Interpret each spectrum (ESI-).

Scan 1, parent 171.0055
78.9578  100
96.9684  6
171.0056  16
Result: Ion C3H8O6P-, likely [M-H]- of C3H9O6P; structure open. (p = 0.96). Elutes at 811 s. Energy setting: 35.
Candidates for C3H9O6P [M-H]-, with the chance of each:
- 43% Glycerol 3-phosphate, O=P(O)(O)OCC(O)CO
- 23% Glycerol 2-phosphate, O=P(O)(O)OC(CO)CO
- 34% other

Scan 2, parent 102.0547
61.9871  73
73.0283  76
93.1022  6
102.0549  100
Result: The ion is C4H8NO2-. (p = 0.92). Elutes at 345 s. Energy setting: 35.

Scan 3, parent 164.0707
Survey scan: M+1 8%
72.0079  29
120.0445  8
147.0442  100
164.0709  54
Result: [M-H]- of C9H11NO2: Phenylalanine, NC(Cc1ccccc1)C(=O)O. (p = 0.94). Elutes at 431 s. Energy setting: 35.
Candidates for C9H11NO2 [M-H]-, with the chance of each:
- 94% Phenylalanine, NC(Cc1ccccc1)C(=O)O
- 6% other

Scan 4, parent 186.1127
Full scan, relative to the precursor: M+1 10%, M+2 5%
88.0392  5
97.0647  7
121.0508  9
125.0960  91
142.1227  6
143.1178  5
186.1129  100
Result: Ion C9H16NO3-, likely [M-H]- of C9H17NO3; structure open. (p = 0.85). Elutes at 246 s. Energy setting: 35.

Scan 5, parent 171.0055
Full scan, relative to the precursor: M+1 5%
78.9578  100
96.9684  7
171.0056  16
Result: Ion C3H8O6P-, likely [M-H]- of C3H9O6P; structure open. (p = 0.96). Elutes at 800 s. Energy setting: 35.
Candidates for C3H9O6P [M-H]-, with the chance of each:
- 43% Glycerol 3-phosphate, O=P(O)(O)OCC(O)CO
- 23% Glycerol 2-phosphate, O=P(O)(O)OC(CO)CO
- 34% other

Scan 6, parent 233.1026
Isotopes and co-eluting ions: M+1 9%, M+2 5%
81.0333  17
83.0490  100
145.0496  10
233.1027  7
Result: Best ion formula, uncertain: C10H17O6-. (p = 0.72). Elutes at 210 s. Energy setting: 35.
Candidates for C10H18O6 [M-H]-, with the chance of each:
- 16% 6-[2-(2-hydroxyethoxy)ethoxy]-6-oxohexanoic acid, O=C(O)CCCCC(=O)OCCOCCO
- 3% 6-(2,4-dihydroxybutoxy)-6-oxohexanoic acid, O=C(O)CCCCC(=O)OCC(O)CCO
- 81% other

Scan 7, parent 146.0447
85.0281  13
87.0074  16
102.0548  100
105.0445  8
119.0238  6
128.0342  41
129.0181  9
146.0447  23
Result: [M-H]- of C5H9NO4: glutamic acid, NC(CCC(=O)O)C(=O)O. (p = 0.93). Elutes at 774 s. Energy setting: 35.
Candidates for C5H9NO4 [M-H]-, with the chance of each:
- 93% glutamic acid, NC(CCC(=O)O)C(=O)O
- 7% other

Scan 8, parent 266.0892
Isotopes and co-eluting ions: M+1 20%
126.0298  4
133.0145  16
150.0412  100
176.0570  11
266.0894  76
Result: 2'-Deoxyguanosine, C10H13N5O4, [M-H]-, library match (level 2). SMILES Nc1nc2c(ncn2C2CC(O)C(CO)O2)c(=O)[nH]1. Elutes at 476 s. Energy setting: 35.

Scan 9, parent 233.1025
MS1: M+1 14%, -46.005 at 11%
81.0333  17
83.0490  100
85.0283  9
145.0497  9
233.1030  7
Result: Best ion formula, uncertain: C10H17O6-. (p = 0.72). Elutes at 232 s. Energy setting: 35.

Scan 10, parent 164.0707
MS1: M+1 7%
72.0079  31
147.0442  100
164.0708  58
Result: [M-H]- of C9H11NO2: Phenylalanine, NC(Cc1ccccc1)C(=O)O. Class: Carboxylic acids and derivatives. (p = 0.97). Elutes at 419 s. Energy setting: 35.
Candidates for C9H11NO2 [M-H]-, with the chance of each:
- 97% Phenylalanine, NC(Cc1ccccc1)C(=O)O
- 3% other

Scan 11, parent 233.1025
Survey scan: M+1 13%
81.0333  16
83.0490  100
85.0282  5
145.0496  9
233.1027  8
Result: Best ion formula, uncertain: C10H17O6-. (p = 0.72). Elutes at 221 s. Energy setting: 35.
Candidates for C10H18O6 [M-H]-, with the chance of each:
- 16% 6-[2-(2-hydroxyethoxy)ethoxy]-6-oxohexanoic acid, O=C(O)CCCCC(=O)OCCOCCO
- 3% 6-(2,4-dihydroxybutoxy)-6-oxohexanoic acid, O=C(O)CCCCC(=O)OCC(O)CCO
- 81% other

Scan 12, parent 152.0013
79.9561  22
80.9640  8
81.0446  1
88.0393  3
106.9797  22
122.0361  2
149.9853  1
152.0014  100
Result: Ion C3H6NO4S-, likely [M-H]- of C3H7NO4S; structure open. Class: Organic sulfonic acids and derivatives. (p = 1.00). Elutes at 424 s. Energy setting: 35.
Candidates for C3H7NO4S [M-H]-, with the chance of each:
- 19% 2-formamidoethanesulfonic acid, O=CNCCS(=O)(=O)O (in silico)
- 81% other

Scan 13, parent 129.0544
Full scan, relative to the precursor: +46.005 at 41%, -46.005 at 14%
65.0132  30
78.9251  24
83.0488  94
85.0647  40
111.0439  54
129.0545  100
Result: The ion is C6H9O3-. (p = 0.91). Elutes at 257 s. Energy setting: 35.

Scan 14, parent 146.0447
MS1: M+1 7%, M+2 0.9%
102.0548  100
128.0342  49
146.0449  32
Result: [M-H]- of C5H9NO4: glutamic acid, NC(CCC(=O)O)C(=O)O. Class: Carboxylic acids and derivatives. (p = 0.96). Elutes at 760 s. Energy setting: 35.
Candidates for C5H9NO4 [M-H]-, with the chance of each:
- 96% glutamic acid, NC(CCC(=O)O)C(=O)O
- 4% other

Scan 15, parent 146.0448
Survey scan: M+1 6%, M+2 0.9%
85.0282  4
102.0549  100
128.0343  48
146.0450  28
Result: [M-H]- of C5H9NO4: glutamic acid, NC(CCC(=O)O)C(=O)O. Class: Carboxylic acids and derivatives. (p = 0.96). Elutes at 737 s. Energy setting: 35.
Candidates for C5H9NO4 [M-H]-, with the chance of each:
- 96% glutamic acid, NC(CCC(=O)O)C(=O)O
- 4% other

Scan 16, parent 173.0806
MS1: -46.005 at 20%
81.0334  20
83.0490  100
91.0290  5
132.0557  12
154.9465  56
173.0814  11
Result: The ion is C8H13O4-. (p = 0.91). Elutes at 162 s. Energy setting: 35.

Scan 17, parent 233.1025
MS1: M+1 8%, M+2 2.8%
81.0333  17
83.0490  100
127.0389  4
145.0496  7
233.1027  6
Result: Best ion formula, uncertain: C10H17O6-. (p = 0.72). Elutes at 165 s. Energy setting: 35.
Candidates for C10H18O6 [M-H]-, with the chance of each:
- 16% 6-[2-(2-hydroxyethoxy)ethoxy]-6-oxohexanoic acid, O=C(O)CCCCC(=O)OCCOCCO
- 3% 6-(2,4-dihydroxybutoxy)-6-oxohexanoic acid, O=C(O)CCCCC(=O)OCC(O)CCO
- 81% other

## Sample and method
Acquired on: Q Exactive
Setting: Puget Sound seawater, 8 m depth, summer
Material: marine particulate matter on filter
Time: 48 hours
Treatment: 13C7,15N-labelled homarine
Latitude and longitude as deposited: 48.15 N, 123.01 W
Dose: 90 nM
Method: HILIC negative mode DDA
Project: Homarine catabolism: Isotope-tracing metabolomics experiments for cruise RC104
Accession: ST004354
